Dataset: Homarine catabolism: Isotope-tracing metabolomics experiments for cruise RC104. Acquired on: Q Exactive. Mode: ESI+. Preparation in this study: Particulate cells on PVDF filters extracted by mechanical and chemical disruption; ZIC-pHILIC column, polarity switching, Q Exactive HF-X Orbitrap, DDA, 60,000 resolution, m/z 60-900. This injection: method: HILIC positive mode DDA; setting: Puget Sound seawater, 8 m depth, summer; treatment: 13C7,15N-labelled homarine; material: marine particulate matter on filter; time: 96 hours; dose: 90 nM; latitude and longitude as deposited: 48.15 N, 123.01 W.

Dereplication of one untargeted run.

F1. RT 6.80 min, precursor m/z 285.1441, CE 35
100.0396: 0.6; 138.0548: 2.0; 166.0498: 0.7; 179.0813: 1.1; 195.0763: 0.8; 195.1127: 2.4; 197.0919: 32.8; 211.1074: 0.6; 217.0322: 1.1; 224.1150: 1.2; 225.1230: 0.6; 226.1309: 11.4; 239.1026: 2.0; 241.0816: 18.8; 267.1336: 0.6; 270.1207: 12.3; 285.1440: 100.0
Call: Putatively Palythene (C13H20N2O5, [M+H]+): CC=CNC1=C(OC)C(=NCC(=O)O)CC(O)(CO)C1 Could also be CCC=NC1=C(OC)C(=NCC(=O)O)CC(O)(CO)C1.
Peak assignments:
- 285.1440 = C13H21N2O5+ precursor
- 270.1207 = C12H18N2O5+•
- 267.1336 = C13H19N2O4+
- 241.0816 = C10H13N2O5+
- 239.1026 = C11H15N2O4+
- 226.1309 = C11H18N2O3+•
- 197.0919 = C9H13N2O3+
- 195.1127 = C10H15N2O2+
- 179.0813 = C9H11N2O2+
- 138.0548 = C7H8NO2+

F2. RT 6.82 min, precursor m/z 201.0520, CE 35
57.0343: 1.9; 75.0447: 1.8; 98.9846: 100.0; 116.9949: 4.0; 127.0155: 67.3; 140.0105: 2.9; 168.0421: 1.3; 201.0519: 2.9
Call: Likely formula C5H13O6P ([M+H]+, ion C5H14O6P+). Confidence 0.99.
Possible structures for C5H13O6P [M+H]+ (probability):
- 2,3-dihydroxypropyl ethyl hydrogen phosphate, CCOP(=O)(O)OCC(O)CO: 39%
- 1,3-dihydroxypropan-2-yl ethyl hydrogen phosphate, CCOP(=O)(O)OC(CO)CO: 19%
- not listed: 42%
Peak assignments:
- 201.0519 = C5H14O6P+ precursor
- 127.0155 = C2H8O4P+
- 98.9846 = H4O4P+

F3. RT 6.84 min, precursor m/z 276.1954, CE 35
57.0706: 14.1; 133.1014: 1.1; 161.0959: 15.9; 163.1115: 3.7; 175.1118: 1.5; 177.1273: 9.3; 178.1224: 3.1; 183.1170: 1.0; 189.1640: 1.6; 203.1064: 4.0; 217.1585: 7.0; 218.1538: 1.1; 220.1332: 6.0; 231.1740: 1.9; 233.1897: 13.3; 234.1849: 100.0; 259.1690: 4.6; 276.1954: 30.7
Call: Composition C17H26NO2+; not identified further. Confidence 0.93.
Possible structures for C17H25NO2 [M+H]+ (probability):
- CC(C)(C)c1cc(C2CC(=O)N2)cc(C(C)(C)C)c1O (in silico): 10%
- 3-(3,5-ditert-butyl-2-hydroxyphenyl)prop-2-enamide, CC(C)(C)c1cc(C=CC(N)=O)c(O)c(C(C)(C)C)c1: 3%
- not listed: 87%
Peak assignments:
- 276.1954 = C17H26NO2+ precursor
- 259.1690 = C17H23O2+
- 234.1849 = C15H24NO+
- 233.1897 = C16H25O+
- 220.1332 = C13H18NO2+
- 217.1585 = C15H21O+
- 203.1064 = C13H15O2+
- 177.1273 = C12H17O+
- 161.0959 = C11H13O+
- 57.0706 = C4H9+

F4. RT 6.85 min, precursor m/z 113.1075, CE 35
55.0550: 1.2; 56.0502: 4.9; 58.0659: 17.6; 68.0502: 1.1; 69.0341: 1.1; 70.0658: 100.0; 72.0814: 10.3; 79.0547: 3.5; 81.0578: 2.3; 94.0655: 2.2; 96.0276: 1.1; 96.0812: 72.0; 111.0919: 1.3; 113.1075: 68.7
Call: Likely formula C6H12N2 ([M+H]+, ion C6H13N2+). Confidence 0.96.
Peak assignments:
- 113.1075 = C6H13N2+ precursor
- 96.0812 = C6H10N+
- 72.0814 = C4H10N+
- 70.0658 = C4H8N+
- 58.0659 = C3H8N+
- 56.0502 = C3H6N+

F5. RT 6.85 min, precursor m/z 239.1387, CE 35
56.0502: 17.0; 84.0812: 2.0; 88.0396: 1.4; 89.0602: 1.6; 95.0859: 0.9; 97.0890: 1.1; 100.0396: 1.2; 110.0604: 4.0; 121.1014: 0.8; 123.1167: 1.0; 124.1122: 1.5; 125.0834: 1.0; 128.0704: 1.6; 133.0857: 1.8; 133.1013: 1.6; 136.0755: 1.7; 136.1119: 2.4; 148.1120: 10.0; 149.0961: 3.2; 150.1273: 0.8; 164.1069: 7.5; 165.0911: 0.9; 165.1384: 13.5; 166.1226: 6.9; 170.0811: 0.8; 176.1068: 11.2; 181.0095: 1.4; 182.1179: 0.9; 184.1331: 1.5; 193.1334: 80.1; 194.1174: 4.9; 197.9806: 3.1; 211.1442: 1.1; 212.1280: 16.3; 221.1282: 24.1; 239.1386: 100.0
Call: Composition C12H19N2O3+; not identified further. Confidence 0.98.
Possible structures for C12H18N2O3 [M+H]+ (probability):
- O=C(O)C1C2CNCC(C2)C2CCCC(=O)N21: 4%
- 2-amino-6-(2-formyl-5-methylpyrrol-1-yl)hexanoic acid, Cc1ccc(C=O)n1CCCCC(N)C(=O)O (in silico): 4%
- O=C(O)C1CC2(CN1)CC1(CCCC1)NC2=O: 3%
- not listed: 89%
Peak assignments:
- 239.1386 = C12H19N2O3+ precursor
- 221.1282 = C12H17N2O2+
- 212.1280 = C11H18NO3+
- 194.1174 = C11H16NO2+
- 193.1334 = C11H17N2O+
- 176.1068 = C11H14NO+
- 166.1226 = C10H16NO+
- 165.1384 = C10H17N2+
- 164.1069 = C10H14NO+
- 148.1120 = C10H14N+
- 110.0604 = C6H8NO+
- 56.0502 = C3H6N+

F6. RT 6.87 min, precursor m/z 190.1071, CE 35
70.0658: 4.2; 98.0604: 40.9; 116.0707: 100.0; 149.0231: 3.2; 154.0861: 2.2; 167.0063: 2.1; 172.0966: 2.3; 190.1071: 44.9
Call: Composition C8H16NO4+; not identified further. Likely class: Carboxylic acids and derivatives. Confidence 1.00.
Peak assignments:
- 190.1071 = C8H16NO4+ precursor
- 116.0707 = C5H10NO2+
- 98.0604 = C5H8NO+
- 70.0658 = C4H8N+

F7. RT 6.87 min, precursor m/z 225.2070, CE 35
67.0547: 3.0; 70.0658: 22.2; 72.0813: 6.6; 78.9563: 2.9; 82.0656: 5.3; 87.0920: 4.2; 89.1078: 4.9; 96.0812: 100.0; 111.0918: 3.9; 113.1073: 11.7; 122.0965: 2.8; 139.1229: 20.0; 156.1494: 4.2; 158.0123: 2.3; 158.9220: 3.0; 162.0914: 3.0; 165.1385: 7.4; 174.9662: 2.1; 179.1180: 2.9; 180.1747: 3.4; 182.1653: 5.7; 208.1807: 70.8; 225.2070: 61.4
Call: Likely formula C12H24N4 ([M+H]+, ion C12H25N4+). Confidence 0.91.
Possible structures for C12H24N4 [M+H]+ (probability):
- CC1CC2NC(C)NC3NC(C)CC(N1)C23: 14%
- 5,12-dimethyl-1,4,8,11-tetrazacyclotetradeca-4,11-diene, CC1=NCCNCCC(C)=NCCNCC1: 10%
- CC1CC2NC(C)CC3NC(C)CC(N1)N32: 4%
- not listed: 72%
Peak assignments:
- 225.2070 = C12H25N4+ precursor
- 208.1807 = C12H22N3+
- 182.1653 = C10H20N3+
- 165.1385 = C10H17N2+
- 156.1494 = C8H18N3+
- 139.1229 = C8H15N2+
- 113.1073 = C6H13N2+
- 96.0812 = C6H10N+
- 89.1078 = C4H13N2+
- 87.0920 = C4H11N2+
- 82.0656 = C5H8N+
- 72.0813 = C4H10N+
- 70.0658 = C4H8N+

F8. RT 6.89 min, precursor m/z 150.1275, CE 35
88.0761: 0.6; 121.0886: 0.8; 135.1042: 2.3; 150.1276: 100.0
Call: Composition C10H16N+; not identified further. Confidence 1.00.
Peak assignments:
- 150.1276 = C10H16N+ precursor
- 135.1042 = C9H13N+•
- 121.0886 = C8H11N+•

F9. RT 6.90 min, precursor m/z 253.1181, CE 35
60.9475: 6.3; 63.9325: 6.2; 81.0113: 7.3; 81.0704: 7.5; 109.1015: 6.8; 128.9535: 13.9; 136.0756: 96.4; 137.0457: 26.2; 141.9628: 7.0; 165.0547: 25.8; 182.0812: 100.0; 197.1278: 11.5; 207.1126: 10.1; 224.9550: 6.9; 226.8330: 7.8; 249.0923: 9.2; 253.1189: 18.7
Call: Likely formula C12H16N2O4 ([M+H]+, ion C12H17N2O4+). Likely class: Carboxylic acids and derivatives. Confidence 0.94.
Possible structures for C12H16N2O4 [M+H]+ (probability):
- CC(N)C(=O)NC(Cc1ccc(O)cc1)C(=O)O: 52%
- H-Beta-Ala-Tyr-OH, NCCC(=O)NC(Cc1ccc(O)cc1)C(=O)O: 3%
- not listed: 45%
Peak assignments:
- 253.1189 = C12H17N2O4+ precursor
- 207.1126 = C11H15N2O2+
- 182.0812 = C9H12NO3+
- 165.0547 = C9H9O3+
- 136.0756 = C8H10NO+
- 109.1015 = C8H13+
- 81.0704 = C6H9+

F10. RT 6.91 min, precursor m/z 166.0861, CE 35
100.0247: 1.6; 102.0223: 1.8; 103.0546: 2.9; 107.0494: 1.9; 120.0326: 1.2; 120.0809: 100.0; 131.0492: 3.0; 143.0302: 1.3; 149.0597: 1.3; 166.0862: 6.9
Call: Phenylalanine, NC(Cc1ccccc1)C(=O)O; C9H11NO2, [M+H]+. No standard was run. Likely class: Carboxylic acids and derivatives. Confidence 0.93.
Possible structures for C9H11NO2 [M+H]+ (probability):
- Phenylalanine, NC(Cc1ccccc1)C(=O)O: 93%
- not listed: 7%
Peak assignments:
- 166.0862 = C9H12NO2+ precursor
- 120.0809 = C8H10N+ phenylalanine immonium

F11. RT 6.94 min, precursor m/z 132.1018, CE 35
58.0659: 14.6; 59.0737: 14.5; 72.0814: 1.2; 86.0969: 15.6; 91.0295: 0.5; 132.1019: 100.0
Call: Composition C6H14NO2+; not identified further. Confidence 1.00.
Possible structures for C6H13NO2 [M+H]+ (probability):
- Alanine betaine, CC(C(=O)[O-])[N+](C)(C)C: 27%
- not listed: 73%
Peak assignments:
- 132.1019 = C6H14NO2+ precursor
- 86.0969 = C5H12N+
- 72.0814 = C4H10N+
- 58.0659 = C3H8N+

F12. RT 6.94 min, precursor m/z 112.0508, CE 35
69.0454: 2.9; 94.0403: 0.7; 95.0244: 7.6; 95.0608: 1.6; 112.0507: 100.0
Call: Likely formula C4H5N3O ([M+H]+, ion C4H6N3O+). Likely class: Diazines. Confidence 1.00.
Possible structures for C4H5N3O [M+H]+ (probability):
- Cytosine, N=c1ccnc(O)[nH]1: 18%
- not listed: 82%
Peak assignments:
- 112.0507 = C4H6N3O+ precursor
- 95.0244 = C4H3N2O+
- 94.0403 = C4H4N3+
- 69.0454 = C3H5N2+

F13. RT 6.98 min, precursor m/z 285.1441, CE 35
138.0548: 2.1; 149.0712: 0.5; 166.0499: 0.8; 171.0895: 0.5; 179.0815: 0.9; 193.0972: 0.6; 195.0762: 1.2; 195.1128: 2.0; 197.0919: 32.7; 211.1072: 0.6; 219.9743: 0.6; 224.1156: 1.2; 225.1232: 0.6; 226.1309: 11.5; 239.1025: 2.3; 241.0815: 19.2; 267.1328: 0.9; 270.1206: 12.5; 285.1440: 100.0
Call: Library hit: Palythene; C13H20N2O5; [M+H]+; CC=CNC1=C(OC)C(=NCC(=O)O)CC(O)(CO)C1. The spectrum does not separate it from CCC=NC1=C(OC)C(=NCC(=O)O)CC(O)(CO)C1.
Peak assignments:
- 285.1440 = C13H21N2O5+ precursor
- 270.1206 = C12H18N2O5+•
- 241.0815 = C10H13N2O5+
- 239.1025 = C11H15N2O4+
- 226.1309 = C11H18N2O3+•
- 197.0919 = C9H13N2O3+
- 195.1128 = C10H15N2O2+
- 179.0815 = C9H11N2O2+
- 138.0548 = C7H8NO2+

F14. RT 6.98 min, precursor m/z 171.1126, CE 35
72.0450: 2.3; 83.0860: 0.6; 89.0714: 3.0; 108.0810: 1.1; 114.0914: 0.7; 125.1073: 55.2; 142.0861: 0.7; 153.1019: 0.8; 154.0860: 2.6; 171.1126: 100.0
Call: Likely formula C8H14N2O2 ([M+H]+, ion C8H15N2O2+). Likely class: Carboxylic acids and derivatives. Confidence 0.85.
Peak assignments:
- 171.1126 = C8H15N2O2+ precursor
- 154.0860 = C8H12NO2+
- 125.1073 = C7H13N2+
- 89.0714 = C3H9N2O+
- 72.0450 = C3H6NO+

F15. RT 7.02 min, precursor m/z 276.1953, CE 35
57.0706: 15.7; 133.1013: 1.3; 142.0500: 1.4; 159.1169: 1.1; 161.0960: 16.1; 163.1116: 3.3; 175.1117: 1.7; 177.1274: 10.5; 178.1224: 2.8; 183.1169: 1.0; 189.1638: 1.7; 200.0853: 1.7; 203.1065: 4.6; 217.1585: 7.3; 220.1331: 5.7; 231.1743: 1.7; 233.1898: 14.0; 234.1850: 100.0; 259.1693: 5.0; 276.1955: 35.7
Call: Composition C17H26NO2+; not identified further. Confidence 0.93.
Possible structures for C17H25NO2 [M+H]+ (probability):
- CC(C)(C)c1cc(C2CC(=O)N2)cc(C(C)(C)C)c1O (in silico): 10%
- 3-(3,5-ditert-butyl-2-hydroxyphenyl)prop-2-enamide, CC(C)(C)c1cc(C=CC(N)=O)c(O)c(C(C)(C)C)c1: 3%
- not listed: 87%
Peak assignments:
- 276.1955 = C17H26NO2+ precursor
- 259.1693 = C17H23O2+
- 234.1850 = C15H24NO+
- 233.1898 = C16H25O+
- 220.1331 = C13H18NO2+
- 217.1585 = C15H21O+
- 203.1065 = C13H15O2+
- 177.1274 = C12H17O+
- 161.0960 = C11H13O+
- 57.0706 = C4H9+

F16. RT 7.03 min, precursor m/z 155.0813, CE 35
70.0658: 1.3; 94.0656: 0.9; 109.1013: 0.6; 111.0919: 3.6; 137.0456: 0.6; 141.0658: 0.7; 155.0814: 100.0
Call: Likely formula C7H10N2O2 ([M+H]+, ion C7H11N2O2+). Confidence 0.94.
Peak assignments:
- 155.0814 = C7H11N2O2+ precursor
- 141.0658 = C6H9N2O2+
- 111.0919 = C6H11N2+
- 94.0656 = C6H8N+
- 70.0658 = C4H8N+

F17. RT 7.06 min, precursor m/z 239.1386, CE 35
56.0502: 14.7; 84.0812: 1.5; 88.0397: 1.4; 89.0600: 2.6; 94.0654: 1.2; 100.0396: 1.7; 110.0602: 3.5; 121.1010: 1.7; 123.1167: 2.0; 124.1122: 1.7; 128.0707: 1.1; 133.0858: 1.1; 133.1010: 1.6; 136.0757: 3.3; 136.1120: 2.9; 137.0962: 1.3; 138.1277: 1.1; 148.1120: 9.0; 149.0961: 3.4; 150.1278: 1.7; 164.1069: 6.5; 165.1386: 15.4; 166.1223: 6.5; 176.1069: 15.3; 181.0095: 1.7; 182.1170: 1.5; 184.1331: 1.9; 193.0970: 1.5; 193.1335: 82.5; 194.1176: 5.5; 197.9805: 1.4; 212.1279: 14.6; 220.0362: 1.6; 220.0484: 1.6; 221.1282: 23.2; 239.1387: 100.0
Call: Composition C12H19N2O3+; not identified further. Likely class: Carboxylic acids and derivatives. Confidence 0.98.
Possible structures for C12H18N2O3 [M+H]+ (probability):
- O=C(O)C1C2CNCC(C2)C2CCCC(=O)N21: 4%
- 2-amino-6-(2-formyl-5-methylpyrrol-1-yl)hexanoic acid, Cc1ccc(C=O)n1CCCCC(N)C(=O)O (in silico): 4%
- O=C(O)C1CC2(CN1)CC1(CCCC1)NC2=O: 3%
- not listed: 89%
Peak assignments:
- 239.1387 = C12H19N2O3+ precursor
- 221.1282 = C12H17N2O2+
- 212.1279 = C11H18NO3+
- 194.1176 = C11H16NO2+
- 193.1335 = C11H17N2O+
- 176.1069 = C11H14NO+
- 166.1223 = C10H16NO+
- 165.1386 = C10H17N2+
- 164.1069 = C10H14NO+
- 149.0961 = C10H13O+
- 148.1120 = C10H14N+
- 136.0757 = C8H10NO+
- 110.0602 = C6H8NO+
- 56.0502 = C3H6N+

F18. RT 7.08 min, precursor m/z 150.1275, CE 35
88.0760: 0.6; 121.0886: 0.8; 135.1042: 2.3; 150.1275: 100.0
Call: Composition C10H16N+; not identified further. Confidence 1.00.
Peak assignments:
- 150.1275 = C10H16N+ precursor
- 135.1042 = C9H13N+•
- 121.0886 = C8H11N+•
